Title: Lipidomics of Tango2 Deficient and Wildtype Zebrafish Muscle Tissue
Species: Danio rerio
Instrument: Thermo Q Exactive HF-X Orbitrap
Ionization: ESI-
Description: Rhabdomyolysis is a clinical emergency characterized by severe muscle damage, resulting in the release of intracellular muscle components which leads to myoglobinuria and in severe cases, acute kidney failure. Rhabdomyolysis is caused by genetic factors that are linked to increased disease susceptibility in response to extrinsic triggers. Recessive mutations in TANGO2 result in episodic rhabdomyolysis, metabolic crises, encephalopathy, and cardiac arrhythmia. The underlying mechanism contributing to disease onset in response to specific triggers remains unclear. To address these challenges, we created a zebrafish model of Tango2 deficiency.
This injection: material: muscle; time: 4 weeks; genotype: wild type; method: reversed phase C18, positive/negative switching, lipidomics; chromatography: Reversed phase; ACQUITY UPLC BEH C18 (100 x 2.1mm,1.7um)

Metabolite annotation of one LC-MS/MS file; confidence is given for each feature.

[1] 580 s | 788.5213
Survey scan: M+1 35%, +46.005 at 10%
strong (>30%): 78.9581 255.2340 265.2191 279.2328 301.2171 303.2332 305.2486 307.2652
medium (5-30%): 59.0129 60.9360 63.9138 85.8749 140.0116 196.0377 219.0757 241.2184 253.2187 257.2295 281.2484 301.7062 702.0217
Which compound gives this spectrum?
Fragments are those of a phosphatidylethanolamine. Mass fits PE 40:7, C45H76NO8P, as [M-H]-.
Assigned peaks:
- 307.2652 C20H35O2-
- 305.2486 C20H33O2-
- 303.2332 C20H31O2-
- 265.2191 C17H29O2-
- 257.2295 C19H29-
- 255.2340 C16H31O2-
- 253.2187 C16H29O2-
- 241.2184 C15H29O2-
- 196.0377 C9H8O5-•
- 140.0116 C2H7NO4P-

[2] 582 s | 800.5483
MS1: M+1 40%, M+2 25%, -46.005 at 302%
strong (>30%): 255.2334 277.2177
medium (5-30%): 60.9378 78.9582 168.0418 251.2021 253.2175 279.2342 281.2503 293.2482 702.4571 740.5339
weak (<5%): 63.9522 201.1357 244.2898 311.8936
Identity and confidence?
Composition C43H79NO10P-; not identified further. Class: Glycerophospholipids.
Assigned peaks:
- 281.2503 C18H33O2-
- 279.2342 C18H31O2-
- 277.2177 C18H29O2-
- 255.2334 C16H31O2-
- 253.2175 C16H29O2-
- 251.2021 C16H27O2-

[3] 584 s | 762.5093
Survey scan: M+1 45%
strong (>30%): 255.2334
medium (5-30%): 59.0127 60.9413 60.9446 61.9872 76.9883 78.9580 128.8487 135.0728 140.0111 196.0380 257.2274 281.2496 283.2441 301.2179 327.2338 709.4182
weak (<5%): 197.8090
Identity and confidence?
Lipid: PE 38:6 (C43H74NO8P, [M-H]-). Only the total of carbons and double bonds is known.
Assigned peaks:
- 327.2338 C22H31O2-
- 301.2179 C20H29O2-
- 283.2441 C21H31-
- 281.2496 C18H33O2-
- 255.2334 C16H31O2-
- 196.0380 C5H11NO5P-
- 76.9883 CHO4-

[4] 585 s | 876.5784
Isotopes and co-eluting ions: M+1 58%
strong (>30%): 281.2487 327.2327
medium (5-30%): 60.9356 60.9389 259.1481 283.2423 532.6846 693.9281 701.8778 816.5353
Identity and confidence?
Likely formula C48H82NO8P ([M+HCOO]-, ion C49H83NO10P-).
Assigned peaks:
- 327.2327 C15H36O5P-
- 281.2487 C18H33O2-
- 259.1481 C13H24O3P-

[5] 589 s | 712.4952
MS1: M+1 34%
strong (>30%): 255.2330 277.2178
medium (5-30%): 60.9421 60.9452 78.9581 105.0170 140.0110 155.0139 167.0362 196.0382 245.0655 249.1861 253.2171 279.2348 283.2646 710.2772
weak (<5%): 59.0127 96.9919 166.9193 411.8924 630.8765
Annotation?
Level 3: PE 16:0_18:3 | C39H72NO8P | [M-H]-.
Assigned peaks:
- 283.2646 C18H35O2-
- 279.2348 C18H31O2-
- 277.2178 C18H29O2-
- 255.2330 C16H31O2-
- 249.1861 C16H25O2-
- 196.0382 C5H11NO5P-
- 167.0362 C8H7O4-

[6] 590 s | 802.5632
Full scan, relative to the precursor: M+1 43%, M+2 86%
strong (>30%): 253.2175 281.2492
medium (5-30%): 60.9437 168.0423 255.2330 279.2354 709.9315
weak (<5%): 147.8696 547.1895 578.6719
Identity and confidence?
Likely formula C42H80NO8P ([M+HCOO]-, ion C43H81NO10P-). Class: Glycerophospholipids.
Assigned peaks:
- 281.2492 C18H33O2-
- 255.2330 C16H31O2-
- 253.2175 C16H29O2-

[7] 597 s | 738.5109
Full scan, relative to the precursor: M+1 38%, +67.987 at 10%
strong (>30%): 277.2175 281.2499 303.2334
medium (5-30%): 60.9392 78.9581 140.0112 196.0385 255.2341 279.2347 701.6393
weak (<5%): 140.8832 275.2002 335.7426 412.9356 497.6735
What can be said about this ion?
Level 3: PE 36:4 | C41H74NO8P | [M-H]-.
Assigned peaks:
- 303.2334 C20H31O2-
- 281.2499 C18H33O2-
- 279.2347 C18H31O2-
- 277.2175 C18H29O2-
- 255.2341 C16H31O2-
- 196.0385 C5H11NO5P-
- 140.0112 C6H4O4-•

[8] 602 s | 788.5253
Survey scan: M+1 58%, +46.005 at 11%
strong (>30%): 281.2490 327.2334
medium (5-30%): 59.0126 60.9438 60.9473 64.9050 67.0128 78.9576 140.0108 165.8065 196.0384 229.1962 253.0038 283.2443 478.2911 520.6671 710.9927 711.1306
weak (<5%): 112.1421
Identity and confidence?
Lipid: PE 18:1_22:6 (C45H76NO8P, [M-H]-).
Assigned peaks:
- 327.2334 C22H31O2-
- 283.2443 C21H31-
- 281.2490 C18H33O2-
- 229.1962 C17H25-
- 196.0384 C5H11NO5P-

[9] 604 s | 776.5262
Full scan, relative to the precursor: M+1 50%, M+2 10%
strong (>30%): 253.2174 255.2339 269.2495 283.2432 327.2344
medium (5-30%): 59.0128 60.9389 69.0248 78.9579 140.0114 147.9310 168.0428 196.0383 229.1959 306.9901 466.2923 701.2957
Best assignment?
Fragments are those of a phosphatidylethanolamine. Mass fits PE 17:0_22:6, C44H76NO8P, as [M-H]-.
Assigned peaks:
- 327.2344 C22H31O2-
- 283.2432 C21H31-
- 269.2495 C17H33O2-
- 255.2339 C16H31O2-
- 253.2174 C16H29O2-
- 196.0383 C5H11NO5P-
- 168.0428 C4H11NO4P-
- 140.0114 C6H4O4-•

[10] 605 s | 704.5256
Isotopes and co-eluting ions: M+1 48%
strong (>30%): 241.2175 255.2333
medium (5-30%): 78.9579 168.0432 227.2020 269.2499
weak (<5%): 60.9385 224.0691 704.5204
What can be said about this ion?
Likely formula C38H76NO8P ([M-H]-, ion C38H75NO8P-). Class: Glycerophospholipids.
Assigned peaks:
- 704.5204 C38H75NO8P- (precursor)
- 269.2499 C17H33O2-
- 255.2333 C16H31O2-
- 241.2175 C15H29O2-
- 227.2020 C14H27O2-
- 168.0432 C4H11NO4P-
Candidates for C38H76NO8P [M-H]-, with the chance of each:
- PE-NMe2(16:0/15:0), CCCCCCCCCCCCCCCC(=O)OCC(COP(=O)(O)OCCN(C)C)OC(=O)CCCCCCCCCCCCCC 13%
- other 87%

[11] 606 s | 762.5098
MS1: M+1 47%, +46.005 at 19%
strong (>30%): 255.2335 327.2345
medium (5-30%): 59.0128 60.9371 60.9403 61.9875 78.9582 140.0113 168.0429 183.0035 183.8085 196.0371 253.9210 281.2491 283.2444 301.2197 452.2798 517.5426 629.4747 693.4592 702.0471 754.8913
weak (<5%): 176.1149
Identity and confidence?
[M-H]- of PE 16:0_22:6, C43H74NO8P (rule-based lipid annotation).
Assigned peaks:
- 629.4747 C39H66O4P-
- 452.2798 C21H43NO7P-
- 327.2345 C22H31O2-
- 301.2197 C20H29O2-
- 283.2444 C21H31-
- 281.2491 C18H33O2-
- 255.2335 C16H31O2-
- 168.0429 C4H11NO4P-
- 140.0113 C6H4O4-•

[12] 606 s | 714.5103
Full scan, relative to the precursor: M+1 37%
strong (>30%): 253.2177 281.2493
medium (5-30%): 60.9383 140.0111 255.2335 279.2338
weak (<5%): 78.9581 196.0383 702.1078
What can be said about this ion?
[M-H]- of PE 16:1_18:1, C39H74NO8P (rule-based lipid annotation).
Assigned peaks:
- 281.2493 C18H33O2-
- 279.2338 C18H31O2-
- 255.2335 C16H31O2-
- 253.2177 C16H29O2-

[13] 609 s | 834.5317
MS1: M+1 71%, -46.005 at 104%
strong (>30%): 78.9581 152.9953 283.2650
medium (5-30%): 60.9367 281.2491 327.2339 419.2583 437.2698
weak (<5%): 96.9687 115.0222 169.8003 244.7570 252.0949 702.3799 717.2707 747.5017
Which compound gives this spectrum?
Composition C46H77NO10P-; not identified further.
Assigned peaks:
- 419.2583 C21H40O6P-
- 327.2339 C22H31O2-
- 283.2650 C18H35O2-
- 281.2491 C18H33O2-

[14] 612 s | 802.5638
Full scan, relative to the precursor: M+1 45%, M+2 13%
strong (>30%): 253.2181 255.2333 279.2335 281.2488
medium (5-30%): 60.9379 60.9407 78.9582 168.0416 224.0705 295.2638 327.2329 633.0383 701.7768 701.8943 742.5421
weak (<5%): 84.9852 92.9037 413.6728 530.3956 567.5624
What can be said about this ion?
phosphatidylcholine; PC 34:2; C42H80NO8P; [M+HCOO]-.
Assigned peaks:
- 742.5421 C41H77NO8P- loss of C2H4O2
- 281.2488 C18H33O2-
- 279.2335 C18H31O2-
- 255.2333 C16H31O2-
- 253.2181 C16H29O2-
- 224.0705 C7H15NO5P-

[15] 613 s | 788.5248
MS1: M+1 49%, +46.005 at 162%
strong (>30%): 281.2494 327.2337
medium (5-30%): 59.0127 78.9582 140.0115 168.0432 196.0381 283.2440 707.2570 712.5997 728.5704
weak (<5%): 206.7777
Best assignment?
Lipid: PE 18:1_22:6 (C45H76NO8P, [M-H]-).
Assigned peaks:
- 327.2337 C22H31O2-
- 283.2440 C21H31-
- 281.2494 C18H33O2-
- 196.0381 C5H11NO5P-
- 168.0432 C4H11NO4P-
- 140.0115 C2H7NO4P-

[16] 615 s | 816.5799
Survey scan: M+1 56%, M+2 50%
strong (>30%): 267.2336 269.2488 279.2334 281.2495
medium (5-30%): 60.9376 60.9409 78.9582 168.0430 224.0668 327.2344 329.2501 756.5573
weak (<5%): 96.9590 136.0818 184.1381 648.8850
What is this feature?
Fragments are those of a phosphatidylcholine. Mass fits PC 35:2, C43H82NO8P, as [M+HCOO]-.
Assigned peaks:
- 756.5573 C42H79NO8P- loss of C2H4O2
- 329.2501 C22H33O2-
- 327.2344 C22H31O2-
- 281.2495 C18H33O2-
- 279.2334 C18H31O2-
- 269.2488 C17H33O2-
- 267.2336 C17H31O2-
- 168.0430 C4H11NO4P-

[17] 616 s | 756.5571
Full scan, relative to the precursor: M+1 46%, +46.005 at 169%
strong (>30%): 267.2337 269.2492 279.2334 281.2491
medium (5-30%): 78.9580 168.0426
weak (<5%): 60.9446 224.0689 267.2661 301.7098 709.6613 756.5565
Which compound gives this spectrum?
Likely formula C42H80NO8P ([M-H]-, ion C42H79NO8P-). Class: Glycerophospholipids.
Assigned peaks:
- 756.5565 C42H79NO8P- (precursor)
- 281.2491 C18H33O2-
- 279.2334 C18H31O2-
- 269.2492 C17H33O2-
- 267.2337 C17H31O2-

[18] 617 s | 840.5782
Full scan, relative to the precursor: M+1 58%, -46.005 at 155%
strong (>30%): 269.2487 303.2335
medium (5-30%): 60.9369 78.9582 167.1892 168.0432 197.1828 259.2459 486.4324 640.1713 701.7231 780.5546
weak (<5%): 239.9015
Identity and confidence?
phosphatidylcholine; PC 17:0_20:4; C45H82NO8P; [M+HCOO]-.
Assigned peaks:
- 486.4324 C32H56NO2-
- 303.2335 C20H31O2-
- 269.2487 C17H33O2-
- 168.0432 C4H11NO4P-

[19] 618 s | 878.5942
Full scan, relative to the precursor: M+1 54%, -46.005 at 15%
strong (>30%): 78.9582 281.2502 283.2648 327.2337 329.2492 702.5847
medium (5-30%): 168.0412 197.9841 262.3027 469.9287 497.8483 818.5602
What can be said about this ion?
Composition C49H85NO10P-; not identified further.
Assigned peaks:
- 329.2492 C22H33O2-
- 327.2337 C22H31O2-
- 283.2648 C18H35O2-
- 281.2502 C18H33O2-

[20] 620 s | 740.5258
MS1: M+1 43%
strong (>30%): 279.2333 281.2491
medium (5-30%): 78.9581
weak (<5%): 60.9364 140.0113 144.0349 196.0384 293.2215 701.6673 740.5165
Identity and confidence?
Lipid: PE 18:1_18:2 (C41H76NO8P, [M-H]-).
Assigned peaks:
- 281.2491 C18H33O2-
- 279.2333 C18H31O2-

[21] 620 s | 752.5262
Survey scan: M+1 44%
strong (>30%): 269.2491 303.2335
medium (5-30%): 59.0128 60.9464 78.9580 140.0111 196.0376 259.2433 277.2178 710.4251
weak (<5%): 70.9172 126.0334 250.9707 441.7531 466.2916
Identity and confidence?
PE 17:0_20:4, C42H76NO8P, [M-H]-; phosphatidylethanolamine by its class-specific fragments.
Assigned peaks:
- 303.2335 C20H31O2-
- 277.2178 C18H29O2-
- 269.2491 C17H33O2-
- 259.2433 C19H31-

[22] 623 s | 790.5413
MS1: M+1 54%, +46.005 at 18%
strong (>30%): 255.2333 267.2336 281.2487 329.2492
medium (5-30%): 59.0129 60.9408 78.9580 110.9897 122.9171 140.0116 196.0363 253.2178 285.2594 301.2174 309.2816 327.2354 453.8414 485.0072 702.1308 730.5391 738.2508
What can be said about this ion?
Fragments are those of a phosphatidylethanolamine. Mass fits PE 18:1_22:5, C45H78NO8P, as [M-H]-.
Assigned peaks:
- 329.2492 C22H33O2-
- 327.2354 C22H31O2-
- 309.2816 C20H37O2-
- 301.2174 C20H29O2-
- 285.2594 C21H33-
- 281.2487 C18H33O2-
- 267.2336 C17H31O2-
- 255.2333 C16H31O2-
- 253.2178 C16H29O2-
- 140.0116 C2H7NO4P-
